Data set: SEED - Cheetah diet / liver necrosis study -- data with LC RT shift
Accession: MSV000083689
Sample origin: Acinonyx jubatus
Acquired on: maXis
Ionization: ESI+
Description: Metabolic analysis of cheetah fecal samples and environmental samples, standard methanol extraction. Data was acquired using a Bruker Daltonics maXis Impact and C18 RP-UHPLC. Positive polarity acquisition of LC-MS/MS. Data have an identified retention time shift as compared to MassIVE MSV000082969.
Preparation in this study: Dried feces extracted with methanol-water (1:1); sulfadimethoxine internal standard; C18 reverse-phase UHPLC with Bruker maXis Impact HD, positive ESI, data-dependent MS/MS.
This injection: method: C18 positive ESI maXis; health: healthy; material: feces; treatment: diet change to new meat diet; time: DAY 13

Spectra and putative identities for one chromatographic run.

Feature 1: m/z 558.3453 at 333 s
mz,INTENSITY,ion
126.022,165,C2H8NO3S+
145.100,218,
159.118,173,C12H15+
161.131,112,
171.118,125,C13H15+
213.166,163,
227.180,144,C17H23+
248.098,140,
250.111,152,C10H20NO4S+
253.195,328,C19H25+
255.210,122,C19H27+
281.229,183,C18H33S+
321.255,136,
355.263,232,
357.280,178,
377.281,150,
379.300,403,C27H39O+
502.301,585,
503.303,205,
504.314,1000,C29H46NO4S+ loss of 3 H2O
505.316,224,
506.320,138,
Interpretation: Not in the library, but it fragments like a known compound (CC(CCC(O)C(C)C(=O)NCCS(=O)(=O)O)C1CCC2C3C(O)CC4CC(O)CCC4(C)C3CC(O)C12C) offset by -15.9949 = -O. Likely C29H51NO7S, observed as [M+H]+. The scaffold is a hypothesis.

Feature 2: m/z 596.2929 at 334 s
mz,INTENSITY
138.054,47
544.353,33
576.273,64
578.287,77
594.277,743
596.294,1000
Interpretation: Unassigned.

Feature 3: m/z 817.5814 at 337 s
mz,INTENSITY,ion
245.154,23,
337.253,46,C24H33O+
355.264,1000,C24H35O2+
356.268,269,
357.271,35,
373.274,589,C24H37O3+
374.278,170,
375.281,23,
Interpretation: Ion formula probably C48H81O10+. Confidence 0.72.

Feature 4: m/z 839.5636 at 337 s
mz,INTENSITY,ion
355.264,126,C24H35O2+
356.268,65,
373.274,76,C24H37O3+
374.277,50,
431.277,1000,C24H40NaO5+
432.281,274,
433.284,41,
449.288,55,C24H42NaO6+
839.564,30,C48H80NaO10+ (precursor)
Interpretation: The ion is C48H80NaO10+. Class: Steroids and steroid derivatives. Confidence 1.00.

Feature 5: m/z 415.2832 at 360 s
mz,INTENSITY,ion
95.086,119,C7H11+
105.072,123,
109.102,192,C8H13+
121.102,191,C9H13+
133.103,93,
135.118,174,C10H15+
147.117,232,C11H15+
149.131,298,
161.133,226,C12H17+
175.149,102,C13H19+
189.162,94,
195.142,88,
201.164,106,C15H21+
215.180,189,C16H23+
247.169,107,C16H23O2+
261.184,109,C15H26NaO2+
339.268,80,
357.280,910,C24H37O2+ loss of H3NaO2
358.283,283,
397.270,104,
413.233,99,
415.281,1000,C24H40NaO4+ (precursor)
Interpretation: Putatively ChenoDeoxyCholic acid (C24H40O4, [M+Na]+): CC(CCC(=O)O)C1CCC2C3C(O)CC4CC(O)CCC4(C)C3CCC12C The isomer Deoxycholic acid (CC(CCC(=O)O)C1CCC2C3CCC4CC(O)CCC4(C)C3CC(O)C12C) fits about as well. Belongs to Lipids and lipid-like molecules > Steroids and steroid derivatives.

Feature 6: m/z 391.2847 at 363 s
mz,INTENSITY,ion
107.086,86,C8H11+
109.101,75,C8H13+
119.086,97,C9H11+
133.102,88,C10H13+
145.102,571,C11H13+
146.105,93,
147.117,178,C11H15+
149.133,222,C11H17+
159.117,145,C12H15+
161.133,135,C12H17+
173.133,77,C13H17+
199.149,221,C15H19+
201.164,157,C15H21+
213.164,182,C16H21+
215.180,175,C16H23+
227.181,100,C17H23+
309.258,1000,C23H33+ loss of CH6O4
310.262,226,
319.243,91,C24H31+ loss of H8O4
337.253,254,C24H33O+ loss of 3 H2O
355.264,533,C24H35O2+ loss of 2 H2O
356.266,123,
Interpretation: Neutral formula C24H38O4 ([M+H]+); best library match 12-Ketolithocholic acid, SMILES C1CC2C3CCC4CC(O)CCC4(C)C3CC(=O)C2(C)C1C(C)CCC(=O)O. A positional isomer or stereoisomer could give the same spectrum. Class: Lipids and lipid-like molecules / Steroids and steroid derivatives.

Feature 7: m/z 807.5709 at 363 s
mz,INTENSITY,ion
413.267,1000,C24H38NaO4+
414.270,558,
415.276,115,
416.283,23,
431.277,27,
432.280,21,
Interpretation: The ion is C48H80NaO8+. Class: Steroids and steroid derivatives. Confidence 0.96.
Possible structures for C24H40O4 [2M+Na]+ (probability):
  0.12 ChenoDeoxyCholic acid, CC(CCC(=O)O)C1CCC2C3C(O)CC4CC(O)CCC4(C)C3CCC12C
  0.09 Hyodeoxycholic acid, CC(CCC(=O)O)C1CCC2C3CC(O)C4CC(O)CCC4(C)C3CCC12C
  0.07 CC(CCC(=O)O)C1CCC2C3CCC4CC(O)CCC4(C)C3C(O)CC12C
  0.03 Isodeoxycholic acid, CC(CCC(=O)O)C1CCC2C3C(O)CC4CCCCC4(C)C3CC(O)C12C
  0.69 none of these

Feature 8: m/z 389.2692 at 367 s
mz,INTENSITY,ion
119.086,115,C9H11+
133.101,152,C10H13+
145.102,663,C11H13+
147.117,915,C11H15+
149.133,122,C11H17+
157.103,115,
161.133,227,C12H17+
185.137,139,
197.134,237,
199.150,314,C15H19+
211.148,137,C16H19+
213.165,313,C16H21+
229.158,123,
245.154,116,C16H21O2+
307.244,222,C23H31+ loss of CH6O4
309.261,328,
325.253,1000,C23H33O+ loss of CH2O2 + H2O
326.256,145,
335.237,182,C24H31O+ loss of 3 H2O
353.247,219,C24H33O2+ loss of 2 H2O
355.264,132,
371.261,165,
Interpretation: The ion is C24H37O4+. Class: Steroids and steroid derivatives. Confidence 1.00.

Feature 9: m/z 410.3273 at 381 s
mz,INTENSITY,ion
119.086,62,C9H11+
121.101,75,C9H13+
133.101,87,C10H13+
135.117,97,C10H15+
147.117,115,C11H15+
149.134,98,C11H17+
161.133,125,C12H17+
163.148,86,C12H19+
175.149,99,C13H19+
195.138,85,C12H19O2+
201.163,72,
215.180,163,C16H23+
221.153,97,
235.168,68,
247.169,162,
261.185,88,
275.203,81,
321.257,66,
339.270,79,C24H35O+ loss of H9NO3
357.279,1000,C24H37O2+ loss of 2 H2O + NH3
358.282,256,
395.225,148,
Interpretation: [M+NH4]+ of C24H40O4. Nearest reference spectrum Deoxycholic acid, OC(=O)CCC(C)C1CCC2C3CCC4CC(O)CCC4(C)C3CC(O)C12C; the fit is partial, so an isomer is as likely. The isomer ChenoDeoxyCholic acid (CC(CCC(=O)O)C1CCC2C3C(O)CC4CC(O)CCC4(C)C3CCC12C) fits about as well. (Steroids and steroid derivatives)

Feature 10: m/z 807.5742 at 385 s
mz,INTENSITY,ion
357.280,115,C24H37O2+
358.284,34,
413.267,584,C24H38NaO4+
414.270,156,
415.282,1000,C24H40NaO4+
416.286,280,
417.288,37,
433.293,129,C24H42NaO5+
434.297,38,
608.418,23,
Interpretation: The ion is C48H80NaO8+. Class: Steroids and steroid derivatives. Confidence 1.00.

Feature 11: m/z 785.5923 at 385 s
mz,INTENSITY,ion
189.165,21,
195.138,27,
215.181,31,
221.154,29,
243.212,26,
321.259,26,
337.253,29,
339.268,79,C24H35O+
340.274,24,
355.264,104,C24H35O2+
356.267,33,
357.280,1000,C24H37O2+
358.283,243,
359.286,36,
373.273,57,C24H37O3+
375.289,23,
Interpretation: The ion is C48H81O8+. Class: Steroids and steroid derivatives. Confidence 1.00.
Possible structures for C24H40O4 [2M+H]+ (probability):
  0.30 Deoxycholic acid, CC(CCC(=O)O)C1CCC2C3CCC4CC(O)CCC4(C)C3CC(O)C12C
  0.13 ChenoDeoxyCholic acid, CC(CCC(=O)O)C1CCC2C3C(O)CC4CC(O)CCC4(C)C3CCC12C
  0.05 Hyodeoxycholic acid, CC(CCC(=O)O)C1CCC2C3CC(O)C4CC(O)CCC4(C)C3CCC12C
  0.04 CC(CCC(=O)O)C1CCC2C3CCC4CC(O)CCC4(C)C3C(O)CC12C
  0.03 1beta,3alpha-Dihydroxy-5beta-cholan-24-oic Acid, CC(CCC(=O)O)C1CCC2C3CCC4CC(O)CC(O)C4(C)C3CCC12C
  0.45 none of these

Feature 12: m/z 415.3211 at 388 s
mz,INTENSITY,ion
95.087,110,
107.086,89,C8H11+
109.102,76,C8H13+
119.086,102,C9H11+
133.102,106,C10H13+
135.117,81,C10H15+
145.102,237,C11H13+
147.117,79,C11H15+
159.117,167,C12H15+
161.134,100,C12H17+
171.118,94,C13H15+
173.133,182,C13H17+
199.149,142,C15H19+
213.165,207,C16H21+
215.180,81,C16H23+
227.180,128,C17H23+
241.196,79,C18H25+
254.204,103,C19H26+•
255.212,130,C19H27+
289.216,100,
397.310,1000,C27H41O2+ loss of H2O
398.314,272,
Interpretation: Neutral formula C27H46O5 ([M+H-2H2O]+); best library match trihydroxycholestanoic acid, SMILES CC(CCCC(C)C1CCC2C3C(O)CC4CC(O)CCC4(C)C3CC(O)C12C)C(=O)O. Regioisomers cannot be ruled out by MS2. Compound class: Steroids and steroid derivatives.

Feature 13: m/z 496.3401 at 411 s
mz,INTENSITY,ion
86.097,52,C5H12N+
104.107,244,C5H14NO+
125.000,76,C2H6O4P+
184.074,1000,C5H15NO4P+
185.077,66,
313.275,45,C19H37O3+
478.330,39,
496.340,120,C24H51NO7P+ (precursor)
Interpretation: Level 3: LPC 16:0 | C24H50NO7P | [M+H]+. The spectrum gives chain length, not branching or attachment site.

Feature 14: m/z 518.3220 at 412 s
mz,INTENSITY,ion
86.096,79,C5H12N+
104.107,461,C5H14NO+
105.107,20,
146.983,199,C2H5NaO4P+
184.073,61,
198.968,20,
239.237,24,
313.275,234,C19H37O3+
314.279,28,
415.217,37,
459.249,1000,C21H41NaO7P+ loss of C3H9N
460.252,299,
461.245,41,
518.319,106,C24H50NNaO7P+ (precursor)
Interpretation: Lipid LPC 16:0 (C24H50NO7P, [M+Na]+), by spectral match. (lysophosphatidylcholine)

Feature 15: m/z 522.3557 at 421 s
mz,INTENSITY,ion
86.097,65,C5H12N+
104.108,210,C5H14NO+
125.000,63,C2H6O4P+
184.074,1000,C5H15NO4P+
185.076,70,
258.111,21,
339.291,32,
504.345,38,
522.357,137,C26H53NO7P+ (precursor)
Interpretation: Lipid: LPC 18:1 (C26H52NO7P, [M+H]+).

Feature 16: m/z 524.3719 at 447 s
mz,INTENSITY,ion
86.097,44,C5H12N+
104.108,250,C5H14NO+
125.000,60,C2H6O4P+
184.074,1000,C5H15NO4P+
185.078,60,
258.110,24,
341.306,32,
506.361,43,C26H53NO6P+ loss of H2O
524.372,157,C26H55NO7P+ (precursor)
Interpretation: LPC 18:0, C26H54NO7P, [M+H]+; lysophosphatidylcholine by its class-specific fragments. Branching and the place of the chain on the backbone are not determined.

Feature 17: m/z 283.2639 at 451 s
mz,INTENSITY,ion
69.071,469,C5H9+
79.054,345,C6H7+
81.071,520,C6H9+
83.086,730,C6H11+
93.070,840,C7H9+
95.086,841,C7H11+
97.064,645,C6H9O+
97.101,645,C7H13+
107.086,978,C8H11+
109.102,352,C8H13+
111.082,247,
111.118,211,C8H15+
121.101,905,C9H13+
123.118,236,C9H15+
125.097,245,C8H13O+
135.117,1000,C10H15+
139.112,253,C9H15O+
149.133,479,C11H17+
163.149,426,
167.144,190,C11H19O+
177.165,171,
191.180,204,
Interpretation: The ion is C18H35O2+. Class: Fatty Acyls. Confidence 1.00.

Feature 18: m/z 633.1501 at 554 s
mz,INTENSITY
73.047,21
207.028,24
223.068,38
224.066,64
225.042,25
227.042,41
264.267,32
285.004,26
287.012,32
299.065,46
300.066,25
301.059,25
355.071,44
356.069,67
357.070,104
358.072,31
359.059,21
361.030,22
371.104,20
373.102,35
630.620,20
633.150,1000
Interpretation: Unassigned.

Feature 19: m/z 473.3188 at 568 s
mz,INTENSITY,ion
249.067,231,C13H14O3P+
250.072,48,
251.048,62,
284.811,53,
305.130,514,C17H22O3P+
306.137,53,
307.111,49,
361.193,1000,C21H30O3P+
362.197,174,
363.181,125,
417.253,91,
418.251,60,
Interpretation: C29H46O3P+; most likely C29H45O3P as [M+H]+. No structure assigned. Class: Benzene and substituted derivatives. Confidence 0.93.
Possible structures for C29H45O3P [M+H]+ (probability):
  0.25 CC(C)(C)c1ccc(OP(C)(=O)Oc2ccc(C(C)(C)C)cc2C(C)(C)C)c(C(C)(C)C)c1
  0.14 bis(2,4-ditert-butylphenyl) methyl phosphite, COP(Oc1ccc(C(C)(C)C)cc1C(C)(C)C)Oc1ccc(C(C)(C)C)cc1C(C)(C)C
  0.11 Cc1cc(C(C)(C)C)c(OP(O)Oc2ccc(C(C)(C)C)cc2C(C)(C)C)c(C(C)(C)C)c1
  0.50 none of these

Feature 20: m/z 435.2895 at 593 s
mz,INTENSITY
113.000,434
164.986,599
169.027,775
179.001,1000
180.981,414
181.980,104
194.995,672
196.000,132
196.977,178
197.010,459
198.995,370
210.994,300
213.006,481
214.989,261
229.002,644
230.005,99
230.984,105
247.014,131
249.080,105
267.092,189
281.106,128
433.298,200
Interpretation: Unknown.

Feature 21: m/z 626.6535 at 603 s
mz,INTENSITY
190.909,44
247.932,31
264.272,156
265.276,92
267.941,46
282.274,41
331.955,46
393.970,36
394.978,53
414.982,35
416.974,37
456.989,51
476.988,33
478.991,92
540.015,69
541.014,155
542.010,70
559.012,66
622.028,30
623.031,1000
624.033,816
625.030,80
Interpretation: Not annotated.

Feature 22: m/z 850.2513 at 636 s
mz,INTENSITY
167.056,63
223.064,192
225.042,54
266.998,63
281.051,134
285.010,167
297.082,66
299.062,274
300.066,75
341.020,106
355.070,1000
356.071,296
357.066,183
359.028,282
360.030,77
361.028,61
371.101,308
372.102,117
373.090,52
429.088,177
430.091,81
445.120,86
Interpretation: Unknown.

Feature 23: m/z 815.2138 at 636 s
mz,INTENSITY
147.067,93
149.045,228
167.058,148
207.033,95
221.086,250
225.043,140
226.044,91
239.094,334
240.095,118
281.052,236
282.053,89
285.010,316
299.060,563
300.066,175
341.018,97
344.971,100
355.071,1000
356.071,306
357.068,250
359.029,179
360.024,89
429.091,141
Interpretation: Unassigned.

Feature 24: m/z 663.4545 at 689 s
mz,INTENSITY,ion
115.964,21,
307.111,31,
383.146,127,
384.144,30,
439.205,320,C26H32O4P+
440.208,121,
495.267,1000,C30H40O4P+
496.267,352,
497.275,71,
498.280,21,
551.327,585,
552.335,195,
553.332,47,
607.390,319,
608.395,131,
609.397,24,
663.456,130,C42H64O4P+ (precursor)
Interpretation: C42H63O4P, seen as [M+H]+. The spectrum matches Tris(2,4-di-tert-butylphenyl)phosphate, c1(C(C)(C)C)ccc(OP(=O)(Oc2ccc(C(C)(C)C)cc2C(C)(C)C)Oc2ccc(C(C)(C)C)cc2C(C)(C)C)c(C(C)(C)C)c1 (MSI level 2). No standard was run, so an isomer is possible. (Organic phosphoric acids and derivatives)

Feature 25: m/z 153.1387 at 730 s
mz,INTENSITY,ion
96.081,143,C6H10N+ loss of C3H7N
97.077,21,C5H9N2+ loss of C4H8
109.075,21,C6H9N2+ loss of C3H8
111.092,46,C6H11N2+ loss of C3H6
125.107,79,C7H13N2+ loss of C2H4
126.112,29,
135.092,24,
136.094,35,
153.139,1000,C9H17N2+ (precursor)
Interpretation: The ion is C9H17N2+. Class: Azepanes. Confidence 1.00.

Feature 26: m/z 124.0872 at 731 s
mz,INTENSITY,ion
62.930,44,
83.061,306,C4H7N2+ loss of C2H3N
107.060,164,C6H7N2+ loss of NH3
109.078,46,
124.087,1000,C6H10N3+ (precursor)
Interpretation: The ion is C6H10N3+. Confidence 1.00.

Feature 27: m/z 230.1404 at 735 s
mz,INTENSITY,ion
66.034,27,C4H4N+
82.066,28,C5H8N+
100.958,28,
107.061,382,C6H7N2+
117.961,27,
118.949,24,
118.967,128,
120.964,24,
124.087,663,C6H10N3+
125.091,37,
128.962,47,
131.057,26,
132.945,31,
134.962,44,
148.088,408,C8H10N3+ loss of C4H6N2
149.083,309,C7H9N4+ loss of C5H7N
150.088,27,
150.957,47,
172.087,111,C10H10N3+ loss of C2H6N2
189.115,136,C10H13N4+ loss of C2H3N
213.112,21,
230.141,1000,C12H16N5+ (precursor)
Interpretation: The ion is C12H16N5+. Class: Diazines. Confidence 1.00.
